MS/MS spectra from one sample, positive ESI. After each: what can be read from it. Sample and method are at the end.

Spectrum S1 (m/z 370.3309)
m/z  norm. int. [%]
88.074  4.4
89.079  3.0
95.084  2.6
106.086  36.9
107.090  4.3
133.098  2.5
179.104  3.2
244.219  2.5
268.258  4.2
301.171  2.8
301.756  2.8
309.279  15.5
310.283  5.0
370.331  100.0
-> Ion formula C22H44NO3+; adduct and structure open. tR 6.8 min.

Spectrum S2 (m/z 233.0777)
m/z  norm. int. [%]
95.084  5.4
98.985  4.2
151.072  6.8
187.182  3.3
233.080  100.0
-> Likely formula C11H14O4 ([M+Na]+, ion C11H14NaO4+). tR 3.3 min.
Structure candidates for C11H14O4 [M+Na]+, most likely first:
  COc1ccc(CCC(=O)O)cc1OC (48%)
  methyl 2-(2,5-dimethoxyphenyl)acetate, COC(=O)Cc1cc(OC)ccc1OC (6%)
  3,4-dimethoxybenzyl acetate, COc1ccc(COC(C)=O)cc1OC (4%)
  not listed (42%)

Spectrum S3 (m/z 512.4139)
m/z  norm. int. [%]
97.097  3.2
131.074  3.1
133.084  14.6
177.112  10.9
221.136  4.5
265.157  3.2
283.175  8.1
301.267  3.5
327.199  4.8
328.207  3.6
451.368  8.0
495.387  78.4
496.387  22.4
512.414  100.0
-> Ion formula C26H58NO8+; adduct and structure open. Class: Organooxygen compounds. tR 6.7 min.

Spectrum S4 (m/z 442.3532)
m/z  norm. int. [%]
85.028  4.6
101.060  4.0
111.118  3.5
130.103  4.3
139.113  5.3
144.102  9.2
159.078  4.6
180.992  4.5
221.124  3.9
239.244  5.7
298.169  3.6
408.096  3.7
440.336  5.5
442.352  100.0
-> acylcarnitine; CAR 18:1;O; C25H47NO5; [M+H]+. Only the carbons, unsaturation and extra oxygens of the chain are known. tR 5.8 min.

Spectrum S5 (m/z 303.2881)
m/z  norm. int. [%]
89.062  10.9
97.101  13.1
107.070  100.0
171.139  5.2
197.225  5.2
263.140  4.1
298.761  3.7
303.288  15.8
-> Likely formula C18H38O3 ([M+H]+, ion C18H39O3+). tR 7.5 min.
Structure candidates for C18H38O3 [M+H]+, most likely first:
  2-(2-tetradecoxyethoxy)ethanol, CCCCCCCCCCCCCCOCCOCCO (45%)
  not listed (55%)

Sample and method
Sample origin: Homo sapiens
Mass spectrometer: maXis
Preparation in this study: Skin swabs from face locations; LC-MS/MS on a maXis QTOF instrument.
Sample: material: facial skin swab; treatment: Colgate facial cleanser; time: day 14, 84 hours after use
Title: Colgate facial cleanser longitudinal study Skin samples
